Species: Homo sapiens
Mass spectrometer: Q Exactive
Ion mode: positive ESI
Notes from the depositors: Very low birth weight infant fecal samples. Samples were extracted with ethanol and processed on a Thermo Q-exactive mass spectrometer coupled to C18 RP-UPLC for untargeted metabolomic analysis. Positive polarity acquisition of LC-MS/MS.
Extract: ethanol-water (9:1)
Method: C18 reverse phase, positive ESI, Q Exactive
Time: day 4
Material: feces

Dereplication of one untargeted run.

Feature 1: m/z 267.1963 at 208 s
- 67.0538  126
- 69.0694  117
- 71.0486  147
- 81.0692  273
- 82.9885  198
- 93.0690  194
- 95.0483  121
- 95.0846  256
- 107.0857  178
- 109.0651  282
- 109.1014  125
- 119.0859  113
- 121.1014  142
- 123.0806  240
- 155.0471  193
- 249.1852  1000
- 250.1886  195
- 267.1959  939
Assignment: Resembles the [M+H-2H2O]+ spectrum of FA 18:2;O3 (m/z 293.2111); the precursor differs by -C2H2. That gives C16H27O3+. The formula is firmer than the structure.

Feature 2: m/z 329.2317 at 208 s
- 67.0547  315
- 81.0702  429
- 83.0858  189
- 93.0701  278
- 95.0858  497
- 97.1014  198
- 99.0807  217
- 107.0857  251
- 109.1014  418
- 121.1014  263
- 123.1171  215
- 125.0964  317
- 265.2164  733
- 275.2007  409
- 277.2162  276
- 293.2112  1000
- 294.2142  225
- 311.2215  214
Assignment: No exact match. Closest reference: 8-hydroxy-8-(3-octyloxiran-2-yl)octanoic acid, CCCCCCCCC1OC1C(O)CCCCCCC(=O)O ([M+H-H2O]+ 297.2424), shifted by +31.9898 (+O2). That gives C18H33O5+. The scaffold is a hypothesis.

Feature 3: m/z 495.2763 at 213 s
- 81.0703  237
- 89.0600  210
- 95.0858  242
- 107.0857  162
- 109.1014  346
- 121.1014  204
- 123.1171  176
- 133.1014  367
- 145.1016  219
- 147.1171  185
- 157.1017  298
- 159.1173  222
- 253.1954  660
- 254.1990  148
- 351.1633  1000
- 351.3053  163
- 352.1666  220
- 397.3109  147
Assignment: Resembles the [M+H]+ spectrum of diosgenin (CC1CCC2(OC1)OC1CC3C4CC=C5CC(O)CCC5(C)C4CCC3(C)C1C2C, m/z 415.3207); the precursor differs by +O3S. Formula C27H42O6S, [M+H]+. Treat the relationship as a lead only.

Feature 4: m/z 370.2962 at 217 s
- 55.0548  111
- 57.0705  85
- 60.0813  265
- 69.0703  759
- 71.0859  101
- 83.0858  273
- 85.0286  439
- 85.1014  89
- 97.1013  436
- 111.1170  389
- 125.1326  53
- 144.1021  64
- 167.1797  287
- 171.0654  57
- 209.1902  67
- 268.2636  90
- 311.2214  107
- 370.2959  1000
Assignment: CAR 14:1, C21H39NO4, [M+H]+; acylcarnitine by its class-specific fragments.

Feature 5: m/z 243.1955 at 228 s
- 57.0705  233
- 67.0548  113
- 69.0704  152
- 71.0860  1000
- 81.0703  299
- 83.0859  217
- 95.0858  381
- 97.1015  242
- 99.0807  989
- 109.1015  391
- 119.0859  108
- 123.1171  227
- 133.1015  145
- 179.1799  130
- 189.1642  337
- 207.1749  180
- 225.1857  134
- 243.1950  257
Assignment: Level 3: related to FA 18:2;O, with -C4H6 (-54.0470 Da). Likely C14H26O3, observed as [M+H]+. Treat the relationship as a lead only.

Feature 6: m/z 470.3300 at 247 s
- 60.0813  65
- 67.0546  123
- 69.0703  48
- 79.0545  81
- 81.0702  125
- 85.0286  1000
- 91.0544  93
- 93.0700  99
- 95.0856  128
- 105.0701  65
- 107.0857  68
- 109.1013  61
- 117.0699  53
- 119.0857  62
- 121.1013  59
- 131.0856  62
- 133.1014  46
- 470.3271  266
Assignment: The ion is C29H44NO4+.

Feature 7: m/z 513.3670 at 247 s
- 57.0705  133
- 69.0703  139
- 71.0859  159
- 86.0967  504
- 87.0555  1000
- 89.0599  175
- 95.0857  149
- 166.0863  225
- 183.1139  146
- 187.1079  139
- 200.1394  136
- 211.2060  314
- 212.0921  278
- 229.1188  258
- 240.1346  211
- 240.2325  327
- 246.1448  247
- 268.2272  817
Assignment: Ion C26H49N4O6+, likely [M+H]+ of C26H48N4O6; structure open.

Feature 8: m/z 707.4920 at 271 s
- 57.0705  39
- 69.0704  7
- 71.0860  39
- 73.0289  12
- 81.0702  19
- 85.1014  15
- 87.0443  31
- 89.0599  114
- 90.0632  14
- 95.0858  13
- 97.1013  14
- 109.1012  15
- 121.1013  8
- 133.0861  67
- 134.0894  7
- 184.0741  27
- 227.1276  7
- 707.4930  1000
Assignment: Ion C35H72NaO12+, likely [M+Na]+ of C35H72O12; structure open. This ion alone may not settle the call.

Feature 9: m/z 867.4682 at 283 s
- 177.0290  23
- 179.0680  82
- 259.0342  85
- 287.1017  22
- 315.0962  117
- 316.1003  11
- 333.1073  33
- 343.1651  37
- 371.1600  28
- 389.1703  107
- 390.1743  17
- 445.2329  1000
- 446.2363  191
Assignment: Not annotated.

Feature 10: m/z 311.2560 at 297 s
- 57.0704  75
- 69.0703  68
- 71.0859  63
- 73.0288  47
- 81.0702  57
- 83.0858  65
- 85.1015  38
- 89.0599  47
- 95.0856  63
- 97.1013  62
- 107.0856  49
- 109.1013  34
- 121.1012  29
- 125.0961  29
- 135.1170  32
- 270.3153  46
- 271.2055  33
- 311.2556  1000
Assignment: Ion C17H36NaO3+, likely [M+Na]+ of C17H36O3; structure open. This ion alone may not settle the call.

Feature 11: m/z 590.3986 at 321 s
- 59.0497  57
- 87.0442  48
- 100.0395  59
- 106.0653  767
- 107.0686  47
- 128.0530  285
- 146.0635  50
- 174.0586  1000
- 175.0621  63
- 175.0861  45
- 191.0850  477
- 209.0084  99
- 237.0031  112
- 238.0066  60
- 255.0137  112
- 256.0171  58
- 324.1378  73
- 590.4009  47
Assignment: Ion C33H56N3O4S+, likely [M+H]+ of C33H55N3O4S; structure open.
Candidates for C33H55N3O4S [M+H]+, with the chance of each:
  CCCCCCCCCCCCCCCCCC(=O)NC(C(=O)NCC1NC(C(=O)O)C(C)(C)S1)c1ccccc1 (in silico) (0.22)
  not listed (0.78)

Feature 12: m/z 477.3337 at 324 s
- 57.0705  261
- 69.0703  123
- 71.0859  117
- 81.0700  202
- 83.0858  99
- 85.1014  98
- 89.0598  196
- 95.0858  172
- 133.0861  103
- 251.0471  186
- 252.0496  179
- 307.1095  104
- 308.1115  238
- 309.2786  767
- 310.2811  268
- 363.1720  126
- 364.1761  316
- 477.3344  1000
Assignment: The ion is C30H46NaO3+. This ion alone may not settle the call.

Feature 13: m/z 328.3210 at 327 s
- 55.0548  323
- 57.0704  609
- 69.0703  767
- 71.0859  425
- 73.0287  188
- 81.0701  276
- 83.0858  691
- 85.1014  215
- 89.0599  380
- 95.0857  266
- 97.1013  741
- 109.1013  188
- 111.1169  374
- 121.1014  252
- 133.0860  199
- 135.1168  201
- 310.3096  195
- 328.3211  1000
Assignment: The ion is C20H42NO2+.

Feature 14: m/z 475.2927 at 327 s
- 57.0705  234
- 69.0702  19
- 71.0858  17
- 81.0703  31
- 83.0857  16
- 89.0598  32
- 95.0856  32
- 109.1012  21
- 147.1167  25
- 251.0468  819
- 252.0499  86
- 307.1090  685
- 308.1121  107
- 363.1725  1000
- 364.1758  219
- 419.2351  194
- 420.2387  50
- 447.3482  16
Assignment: No annotation.

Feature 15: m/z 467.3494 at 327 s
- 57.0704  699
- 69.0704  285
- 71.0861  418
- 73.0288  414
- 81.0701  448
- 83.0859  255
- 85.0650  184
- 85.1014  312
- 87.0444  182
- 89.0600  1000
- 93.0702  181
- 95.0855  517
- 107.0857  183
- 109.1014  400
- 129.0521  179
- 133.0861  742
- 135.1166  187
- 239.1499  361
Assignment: The ion is C29H48NaO3+. This ion alone may not settle the call.

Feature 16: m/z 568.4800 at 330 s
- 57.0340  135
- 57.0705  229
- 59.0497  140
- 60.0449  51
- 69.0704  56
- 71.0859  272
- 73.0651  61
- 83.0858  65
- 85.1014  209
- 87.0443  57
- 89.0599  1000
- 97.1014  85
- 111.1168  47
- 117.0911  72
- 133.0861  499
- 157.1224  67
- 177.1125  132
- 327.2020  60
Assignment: The ion is C30H66NO8+.

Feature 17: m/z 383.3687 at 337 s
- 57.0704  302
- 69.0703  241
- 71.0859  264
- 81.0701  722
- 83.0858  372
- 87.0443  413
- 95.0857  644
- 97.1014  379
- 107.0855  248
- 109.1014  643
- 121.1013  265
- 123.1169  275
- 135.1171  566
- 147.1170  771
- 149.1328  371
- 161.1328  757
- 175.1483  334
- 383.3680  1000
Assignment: The ion is C28H47+. Likely class: Steroids and steroid derivatives.
Candidates, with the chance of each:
  Campesterol, CC(C)C(C)CCC(C)C1CCC2C3CC=C4CC(O)CCC4(C)C3CCC12C as [M+H-H2O]+ (0.26)
  6alpha-hydroxycampestanol, CC(C)C(C)CCC(C)C1CCC2C3CC(O)C4CC(O)CCC4(C)C3CCC12C as [M+H-2H2O]+ (0.04)
  not listed (0.70)

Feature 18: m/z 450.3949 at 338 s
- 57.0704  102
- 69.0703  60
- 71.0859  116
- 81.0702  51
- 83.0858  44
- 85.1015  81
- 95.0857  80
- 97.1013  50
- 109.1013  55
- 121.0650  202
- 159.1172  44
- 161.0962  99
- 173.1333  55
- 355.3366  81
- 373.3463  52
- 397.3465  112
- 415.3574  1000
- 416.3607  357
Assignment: Ion C28H52NO3+, likely [M+NH4]+ of C28H48O3; structure open.

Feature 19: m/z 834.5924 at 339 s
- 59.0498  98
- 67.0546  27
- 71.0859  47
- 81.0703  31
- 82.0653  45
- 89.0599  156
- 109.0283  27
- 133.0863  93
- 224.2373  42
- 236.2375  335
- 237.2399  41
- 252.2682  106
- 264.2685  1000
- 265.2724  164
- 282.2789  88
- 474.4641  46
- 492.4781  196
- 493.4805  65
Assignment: Ion C44H84NO13+, likely [M+H]+ of C44H83NO13; structure open.

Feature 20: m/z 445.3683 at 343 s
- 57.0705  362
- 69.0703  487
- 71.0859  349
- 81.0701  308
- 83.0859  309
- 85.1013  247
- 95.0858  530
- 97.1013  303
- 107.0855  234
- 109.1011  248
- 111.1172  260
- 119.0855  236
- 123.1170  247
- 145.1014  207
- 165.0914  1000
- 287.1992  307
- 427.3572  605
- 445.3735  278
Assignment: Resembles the [M+H-H2O]+ spectrum of cholestan-6-oxo-3,5-diol (LMST01010126) (CC(C)CCCC(C)C1CCC2C3CC(=O)C4(O)CC(O)CCC4(C)C3CCC12C, m/z 401.3414); the precursor differs by +C2H4O. Ion formula C29H49O3+. The scaffold is a hypothesis.
